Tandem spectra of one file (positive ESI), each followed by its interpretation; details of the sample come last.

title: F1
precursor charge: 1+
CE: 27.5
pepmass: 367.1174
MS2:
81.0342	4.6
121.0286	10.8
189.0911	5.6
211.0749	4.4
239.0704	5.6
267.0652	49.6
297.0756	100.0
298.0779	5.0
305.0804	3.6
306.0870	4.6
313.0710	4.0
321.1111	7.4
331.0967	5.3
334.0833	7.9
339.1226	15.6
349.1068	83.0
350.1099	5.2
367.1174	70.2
Composition C21H19O6+; not identified further.
Annotated peaks: 367.1174 = precursor; 349.1068 = C21H17O5+ (H2O lost); 339.1226 = C20H19O5+ (CO lost); 331.0967 = C21H15O4+ (2 H2O lost); 313.0710 = C17H13O6+ (C4H6 lost); 297.0756 = C17H13O5+ (C4H6O lost); 267.0652 = C16H11O4+; 239.0704 = C15H11O3+; 211.0749 = C14H11O2+; 189.0911 = C12H13O2+; 121.0286 = C7H5O2+; 81.0342 = C5H5O+

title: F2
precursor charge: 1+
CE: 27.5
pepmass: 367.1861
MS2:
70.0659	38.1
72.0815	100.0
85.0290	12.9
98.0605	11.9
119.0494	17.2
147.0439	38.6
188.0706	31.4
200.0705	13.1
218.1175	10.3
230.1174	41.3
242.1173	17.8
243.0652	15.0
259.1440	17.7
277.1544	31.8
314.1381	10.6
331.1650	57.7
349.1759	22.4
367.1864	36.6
C18H27N2O6+; most likely C18H26N2O6 as [M+H]+. No structure assigned.
Annotated peaks: 367.1864 = precursor; 349.1759 = C18H25N2O5+ (H2O lost); 331.1650 = C18H23N2O4+ (2 H2O lost); 314.1381 = C18H20NO4+ (2 H2O + NH3 lost); 277.1544 = C15H21N2O3+ (C3H6O3 lost); 259.1440 = C15H19N2O2+; 242.1173 = C15H16NO2+; 230.1174 = C14H16NO2+; 218.1175 = C13H16NO2+; 200.0705 = C12H10NO2+; 188.0706 = C11H10NO2+; 147.0439 = C9H7O2+; 119.0494 = C8H7O+; 98.0605 = C5H8NO+; 85.0290 = C4H5O2+; 72.0815 = C4H10N+; 70.0659 = C4H8N+

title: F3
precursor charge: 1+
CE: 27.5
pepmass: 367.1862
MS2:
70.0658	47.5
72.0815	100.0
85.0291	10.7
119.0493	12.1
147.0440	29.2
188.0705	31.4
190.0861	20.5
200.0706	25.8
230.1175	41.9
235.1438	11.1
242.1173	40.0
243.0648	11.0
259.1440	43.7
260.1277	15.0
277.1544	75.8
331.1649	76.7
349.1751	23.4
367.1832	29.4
C18H27N2O6+; most likely C18H26N2O6 as [M+H]+. No structure assigned.
Annotated peaks: 367.1832 = precursor; 349.1751 = C18H25N2O5+ (H2O lost); 331.1649 = C18H23N2O4+ (2 H2O lost); 277.1544 = C15H21N2O3+ (C3H6O3 lost); 260.1277 = C15H18NO3+; 259.1440 = C15H19N2O2+; 242.1173 = C15H16NO2+; 235.1438 = C13H19N2O2+; 230.1175 = C14H16NO2+; 200.0706 = C12H10NO2+; 190.0861 = C11H12NO2+; 188.0705 = C11H10NO2+; 147.0440 = C9H7O2+; 119.0493 = C8H7O+; 85.0291 = C4H5O2+; 72.0815 = C4H10N+; 70.0658 = C4H8N+

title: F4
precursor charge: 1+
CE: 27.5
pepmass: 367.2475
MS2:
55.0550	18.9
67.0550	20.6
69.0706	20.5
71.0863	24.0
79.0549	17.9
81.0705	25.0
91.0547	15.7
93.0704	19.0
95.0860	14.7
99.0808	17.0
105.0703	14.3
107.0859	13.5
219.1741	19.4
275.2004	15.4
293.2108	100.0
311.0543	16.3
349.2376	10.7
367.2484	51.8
Composition C21H35O5+; not identified further.
Annotated peaks: 367.2484 = precursor; 349.2376 = C21H33O4+ (H2O lost); 293.2108 = C18H29O3+ (C3H6O2 lost); 275.2004 = C18H27O2+ (C3H8O3 lost); 219.1741 = C15H23O+; 107.0859 = C8H11+; 105.0703 = C8H9+; 99.0808 = C6H11O+; 95.0860 = C7H11+; 93.0704 = C7H9+; 91.0547 = C7H7+; 81.0705 = C6H9+; 79.0549 = C6H7+; 71.0863 = C5H11+; 69.0706 = C5H9+; 67.0550 = C5H7+; 55.0550 = C4H7+

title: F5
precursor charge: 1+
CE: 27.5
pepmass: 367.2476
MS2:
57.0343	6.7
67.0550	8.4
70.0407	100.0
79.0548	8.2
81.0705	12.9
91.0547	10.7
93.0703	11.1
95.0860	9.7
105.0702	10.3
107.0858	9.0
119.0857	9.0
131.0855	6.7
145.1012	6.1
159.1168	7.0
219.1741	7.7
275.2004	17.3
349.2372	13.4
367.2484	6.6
Composition C21H35O5+; not identified further.
Annotated peaks: 367.2484 = precursor; 349.2372 = C21H33O4+ (H2O lost); 275.2004 = C18H27O2+ (C3H8O3 lost); 219.1741 = C15H23O+; 159.1168 = C12H15+; 145.1012 = C11H13+; 131.0855 = C10H11+; 119.0857 = C9H11+; 107.0858 = C8H11+; 105.0702 = C8H9+; 95.0860 = C7H11+; 93.0703 = C7H9+; 91.0547 = C7H7+; 81.0705 = C6H9+; 79.0548 = C6H7+; 67.0550 = C5H7+; 57.0343 = C3H5O+

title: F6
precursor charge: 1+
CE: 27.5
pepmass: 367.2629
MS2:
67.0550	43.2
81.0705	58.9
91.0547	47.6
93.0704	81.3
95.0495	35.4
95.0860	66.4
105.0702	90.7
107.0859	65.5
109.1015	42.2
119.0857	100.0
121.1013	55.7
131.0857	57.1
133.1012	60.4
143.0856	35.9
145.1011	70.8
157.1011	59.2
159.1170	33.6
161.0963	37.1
Composition C25H35O2+; not identified further.
Annotated peaks: 161.0963 = C11H13O+; 159.1170 = C12H15+; 157.1011 = C12H13+; 145.1011 = C11H13+; 143.0856 = C11H11+; 133.1012 = C10H13+; 131.0857 = C10H11+; 121.1013 = C9H13+; 119.0857 = C9H11+; 109.1015 = C8H13+; 107.0859 = C8H11+; 105.0702 = C8H9+; 95.0860 = C7H11+; 95.0495 = C6H7O+; 93.0704 = C7H9+; 91.0547 = C7H7+; 81.0705 = C6H9+; 67.0550 = C5H7+
Candidates, with the chance of each: CC(C=O)=CC=CC=C(C)C=CC=C(C)C=CC1C(C)=CC(O)CC1(C)C as [M+H]+, p=0.19; CC(C=O)=CC=CC=C(C)C=CC=C(C)C=CC1(O)C(C)(C)CCCC1(C)O as [M+H-H2O]+, p=0.08; none of these, p=0.73

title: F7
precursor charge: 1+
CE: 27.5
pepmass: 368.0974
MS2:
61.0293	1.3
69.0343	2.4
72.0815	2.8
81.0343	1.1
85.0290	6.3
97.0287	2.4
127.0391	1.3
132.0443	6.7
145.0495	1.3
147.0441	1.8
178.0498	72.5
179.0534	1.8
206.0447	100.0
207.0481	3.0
Composition C16H18NO9+; not identified further.
Annotated peaks: 206.0447 = C10H8NO4+; 178.0498 = C9H8NO3+; 132.0443 = C8H6NO+; 85.0290 = C4H5O2+

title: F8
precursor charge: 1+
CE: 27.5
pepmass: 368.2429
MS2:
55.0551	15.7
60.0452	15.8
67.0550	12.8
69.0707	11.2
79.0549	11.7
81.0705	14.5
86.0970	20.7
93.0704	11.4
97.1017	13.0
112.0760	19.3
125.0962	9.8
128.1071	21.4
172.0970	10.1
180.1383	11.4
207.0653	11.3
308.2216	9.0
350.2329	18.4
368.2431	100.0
Composition C20H34NO5+; not identified further.
Annotated peaks: 368.2431 = precursor; 350.2329 = C20H32NO4+ (H2O lost); 308.2216 = C18H30NO3+ (C2H4O2 lost); 180.1383 = C11H18NO+; 172.0970 = C8H14NO3+; 128.1071 = C7H14NO+; 125.0962 = C8H13O+; 112.0760 = C6H10NO+; 97.1017 = C7H13+; 93.0704 = C7H9+; 86.0970 = C5H12N+; 81.0705 = C6H9+; 79.0549 = C6H7+; 69.0707 = C5H9+; 67.0550 = C5H7+; 60.0452 = C2H6NO+; 55.0551 = C4H7+

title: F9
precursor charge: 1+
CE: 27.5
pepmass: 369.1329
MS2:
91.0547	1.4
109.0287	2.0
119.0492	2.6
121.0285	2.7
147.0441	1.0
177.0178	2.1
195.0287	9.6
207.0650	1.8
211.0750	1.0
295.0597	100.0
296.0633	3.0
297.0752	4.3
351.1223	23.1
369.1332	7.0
Composition C21H21O6+; not identified further.
Annotated peaks: 369.1332 = precursor; 351.1223 = C21H19O5+ (H2O lost); 297.0752 = C17H13O5+ (C4H8O lost); 295.0597 = C17H11O5+ (C4H10O lost); 195.0287 = C9H7O5+

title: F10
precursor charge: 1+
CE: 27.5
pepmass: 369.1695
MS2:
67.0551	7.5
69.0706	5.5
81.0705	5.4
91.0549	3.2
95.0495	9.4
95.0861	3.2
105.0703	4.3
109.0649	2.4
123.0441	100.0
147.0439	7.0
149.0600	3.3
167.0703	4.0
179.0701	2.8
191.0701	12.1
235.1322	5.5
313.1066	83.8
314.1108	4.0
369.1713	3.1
C22H25O5+; most likely C22H24O5 as [M+H]+. No structure assigned. Likely class: Isoflavonoids.
Annotated peaks: 369.1713 = precursor; 313.1066 = C18H17O5+ (C4H8 lost); 235.1322 = C14H19O3+; 191.0701 = C11H11O3+; 167.0703 = C9H11O3+; 147.0439 = C9H7O2+; 123.0441 = C7H7O2+; 105.0703 = C8H9+; 95.0495 = C6H7O+; 81.0705 = C6H9+; 69.0706 = C5H9+; 67.0551 = C5H7+
Candidates for C22H24O5 [M+H]+, with the chance of each: Kanzonol P, COc1cc2c(c(OC)c1CC=C(C)C)C1Oc3cc(O)ccc3C1CO2, p=0.33; dehydroglyasperin D, COc1cc2c(c(OC)c1CC=C(C)C)C=C(c1ccc(O)cc1O)CO2, p=0.05; COc1cc2c(c(CC=C(C)C)c1OC)OC1c3ccc(O)cc3OCC21 (in silico), p=0.03; none of these, p=0.59

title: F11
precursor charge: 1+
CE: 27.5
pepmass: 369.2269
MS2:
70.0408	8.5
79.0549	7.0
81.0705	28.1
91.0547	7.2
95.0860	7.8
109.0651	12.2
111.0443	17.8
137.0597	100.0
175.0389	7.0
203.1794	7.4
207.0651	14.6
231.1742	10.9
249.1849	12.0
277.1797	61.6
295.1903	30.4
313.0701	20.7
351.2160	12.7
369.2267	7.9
Composition C20H33O6+; not identified further.
Annotated peaks: 369.2267 = precursor; 351.2160 = C20H31O5+ (H2O lost); 295.1903 = C17H27O4+ (C3H6O2 lost); 277.1797 = C17H25O3+ (C3H8O3 lost); 249.1849 = C16H25O2+; 231.1742 = C16H23O+; 203.1794 = C15H23+; 175.0389 = C10H7O3+; 137.0597 = C8H9O2+; 111.0443 = C6H7O2+; 109.0651 = C7H9O+; 95.0860 = C7H11+; 91.0547 = C7H7+; 81.0705 = C6H9+; 79.0549 = C6H7+

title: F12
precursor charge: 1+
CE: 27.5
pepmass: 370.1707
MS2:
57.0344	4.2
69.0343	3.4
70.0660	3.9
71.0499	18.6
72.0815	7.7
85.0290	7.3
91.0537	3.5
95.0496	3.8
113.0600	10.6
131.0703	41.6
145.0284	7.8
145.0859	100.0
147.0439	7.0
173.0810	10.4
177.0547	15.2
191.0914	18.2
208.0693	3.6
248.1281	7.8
C14H28NO10+; most likely C14H24O10 as [M+NH4]+. No structure assigned.
Annotated peaks: 191.0914 = C8H15O5+; 177.0547 = C10H9O3+; 173.0810 = C8H13O4+; 147.0439 = C9H7O2+; 145.0859 = C7H13O3+; 145.0284 = C9H5O2+; 131.0703 = C6H11O3+; 113.0600 = C6H9O2+; 85.0290 = C4H5O2+; 71.0499 = C4H7O+; 57.0344 = C3H5O+

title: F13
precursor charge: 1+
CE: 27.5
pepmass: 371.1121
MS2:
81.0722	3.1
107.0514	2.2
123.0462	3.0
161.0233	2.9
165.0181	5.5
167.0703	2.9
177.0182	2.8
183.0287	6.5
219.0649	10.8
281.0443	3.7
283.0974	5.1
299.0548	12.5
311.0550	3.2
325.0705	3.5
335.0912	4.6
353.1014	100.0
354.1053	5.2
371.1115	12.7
C20H19O7+; most likely C20H18O7 as [M+H]+. No structure assigned.
Annotated peaks: 371.1115 = precursor; 353.1014 = C20H17O6+ (H2O lost); 335.0912 = C20H15O5+ (2 H2O lost); 299.0548 = C16H11O6+ (C4H8O lost); 283.0974 = C17H15O4+ (C3H4O3 lost); 219.0649 = C12H11O4+; 183.0287 = C8H7O5+; 165.0181 = C8H5O4+

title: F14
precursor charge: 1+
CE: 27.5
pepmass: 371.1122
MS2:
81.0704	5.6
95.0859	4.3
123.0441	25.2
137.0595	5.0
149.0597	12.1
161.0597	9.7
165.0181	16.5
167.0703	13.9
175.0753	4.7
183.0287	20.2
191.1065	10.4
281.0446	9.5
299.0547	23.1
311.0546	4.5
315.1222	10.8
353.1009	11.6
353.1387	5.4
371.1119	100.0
Composition C20H19O7+; not identified further.
Annotated peaks: 371.1119 = precursor; 353.1009 = C20H17O6+ (H2O lost); 315.1222 = C18H19O5+ (C2O2 lost); 311.0546 = C17H11O6+ (C3H8O lost); 299.0547 = C16H11O6+ (C4H8O lost); 281.0446 = C16H9O5+ (C4H10O2 lost); 191.1065 = C12H15O2+; 183.0287 = C8H7O5+; 175.0753 = C11H11O2+; 167.0703 = C9H11O3+; 165.0181 = C8H5O4+; 161.0597 = C10H9O2+; 149.0597 = C9H9O2+; 137.0595 = C8H9O2+; 123.0441 = C7H7O2+; 95.0859 = C7H11+; 81.0704 = C6H9+

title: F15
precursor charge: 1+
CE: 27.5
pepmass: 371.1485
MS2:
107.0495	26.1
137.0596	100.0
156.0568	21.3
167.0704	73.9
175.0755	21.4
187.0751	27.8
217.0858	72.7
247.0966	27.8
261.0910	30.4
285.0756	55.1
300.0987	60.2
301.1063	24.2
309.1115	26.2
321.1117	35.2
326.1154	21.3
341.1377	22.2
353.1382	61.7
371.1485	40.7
Composition C21H23O6+; not identified further.
Annotated peaks: 371.1485 = precursor; 353.1382 = C21H21O5+ (H2O lost); 341.1377 = C20H21O5+ (CH2O lost); 326.1154 = C19H18O5+•; 321.1117 = C20H17O4+ (CH6O2 lost); 309.1115 = C19H17O4+ (C2H6O2 lost); 301.1063 = C17H17O5+ (C4H6O lost); 300.0987 = C17H16O5+•; 285.0756 = C16H13O5+ (C5H10O lost); 261.0910 = C18H13O2+; 247.0966 = C14H15O4+; 217.0858 = C13H13O3+; 187.0751 = C12H11O2+; 175.0755 = C11H11O2+; 167.0704 = C9H11O3+; 156.0568 = C11H8O+•; 137.0596 = C8H9O2+; 107.0495 = C7H7O+

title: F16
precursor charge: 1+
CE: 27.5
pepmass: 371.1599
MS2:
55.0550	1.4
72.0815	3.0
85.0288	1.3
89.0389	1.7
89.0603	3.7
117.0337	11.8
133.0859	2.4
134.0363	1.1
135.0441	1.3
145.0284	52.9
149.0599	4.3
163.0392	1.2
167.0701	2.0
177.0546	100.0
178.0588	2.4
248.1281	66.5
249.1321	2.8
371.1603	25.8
Composition C20H23N2O5+; not identified further.
Annotated peaks: 371.1603 = precursor; 248.1281 = C14H18NO3+; 177.0546 = C10H9O3+; 149.0599 = C9H9O2+; 145.0284 = C9H5O2+; 117.0337 = C8H5O+

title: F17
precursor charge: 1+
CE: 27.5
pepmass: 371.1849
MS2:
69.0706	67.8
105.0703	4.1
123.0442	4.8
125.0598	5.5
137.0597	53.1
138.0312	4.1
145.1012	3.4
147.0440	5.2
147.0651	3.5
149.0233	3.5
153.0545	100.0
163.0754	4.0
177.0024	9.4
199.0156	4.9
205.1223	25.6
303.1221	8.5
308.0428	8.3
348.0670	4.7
C22H27O5+; most likely C22H26O5 as [M+H]+. No structure assigned.
Annotated peaks: 303.1221 = C17H19O5+ (C5H8 lost); 205.1223 = C13H17O2+; 163.0754 = C10H11O2+; 153.0545 = C8H9O3+; 147.0440 = C9H7O2+; 137.0597 = C8H9O2+; 125.0598 = C7H9O2+; 123.0442 = C7H7O2+; 105.0703 = C8H9+; 69.0706 = C5H9+

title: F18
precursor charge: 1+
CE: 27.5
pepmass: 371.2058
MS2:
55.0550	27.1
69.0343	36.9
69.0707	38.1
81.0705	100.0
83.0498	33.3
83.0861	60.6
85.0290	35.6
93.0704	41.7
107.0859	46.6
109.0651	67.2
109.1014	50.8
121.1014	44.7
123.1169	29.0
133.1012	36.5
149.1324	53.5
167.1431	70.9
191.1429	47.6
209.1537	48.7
Composition C19H31O7+; not identified further.
Annotated peaks: 209.1537 = C13H21O2+; 191.1429 = C13H19O+; 167.1431 = C11H19O+; 149.1324 = C11H17+; 133.1012 = C10H13+; 123.1169 = C9H15+; 121.1014 = C9H13+; 109.1014 = C8H13+; 109.0651 = C7H9O+; 107.0859 = C8H11+; 93.0704 = C7H9+; 85.0290 = C4H5O2+; 83.0861 = C6H11+; 83.0498 = C5H7O+; 81.0705 = C6H9+; 69.0707 = C5H9+; 69.0343 = C4H5O+; 55.0550 = C4H7+

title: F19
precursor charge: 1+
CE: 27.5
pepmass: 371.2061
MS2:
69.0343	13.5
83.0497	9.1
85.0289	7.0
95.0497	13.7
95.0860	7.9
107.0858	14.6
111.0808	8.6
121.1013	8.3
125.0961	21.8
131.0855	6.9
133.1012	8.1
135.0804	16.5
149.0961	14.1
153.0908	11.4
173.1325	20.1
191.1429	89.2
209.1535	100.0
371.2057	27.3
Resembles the [M+H]+ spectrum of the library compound (CC(=O)CCC1=C(C)C(OC2OC(CO)C(O)C(O)C2O)C(O)CC1(C)C, m/z 389.2170); the precursor differs by -H2O. (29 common, 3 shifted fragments) That gives C19H31O7+. The scaffold is a hypothesis.
Annotated peaks: 371.2057 = precursor; 209.1535 = C13H21O2+; 191.1429 = C13H19O+; 173.1325 = C13H17+; 153.0908 = C9H13O2+; 149.0961 = C10H13O+; 135.0804 = C9H11O+; 133.1012 = C10H13+; 131.0855 = C10H11+; 125.0961 = C8H13O+; 121.1013 = C9H13+; 111.0808 = C7H11O+; 107.0858 = C8H11+; 95.0860 = C7H11+; 85.0289 = C4H5O2+; 83.0497 = C5H7O+

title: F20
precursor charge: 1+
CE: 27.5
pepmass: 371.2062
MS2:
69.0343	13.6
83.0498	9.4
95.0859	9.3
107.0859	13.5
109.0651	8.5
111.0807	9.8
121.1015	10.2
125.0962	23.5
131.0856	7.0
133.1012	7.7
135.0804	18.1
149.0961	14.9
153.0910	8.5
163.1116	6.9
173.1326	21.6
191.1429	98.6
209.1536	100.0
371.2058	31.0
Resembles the [M+H]+ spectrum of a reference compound (CC(=O)CCC1=C(C)C(OC2OC(CO)C(O)C(O)C2O)C(O)CC1(C)C, m/z 389.2170); the precursor differs by -H2O. (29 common, 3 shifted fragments) That gives C19H31O7+. Treat the relationship as a lead only.
Annotated peaks: 371.2058 = precursor; 209.1536 = C13H21O2+; 191.1429 = C13H19O+; 173.1326 = C13H17+; 153.0910 = C9H13O2+; 149.0961 = C10H13O+; 135.0804 = C9H11O+; 133.1012 = C10H13+; 131.0856 = C10H11+; 125.0962 = C8H13O+; 121.1015 = C9H13+; 111.0807 = C7H11O+; 109.0651 = C7H9O+; 107.0859 = C8H11+; 95.0859 = C7H11+; 83.0498 = C5H7O+

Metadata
Species named by the depositors: Ormosia hosiei
MS platform: Q Exactive
Project: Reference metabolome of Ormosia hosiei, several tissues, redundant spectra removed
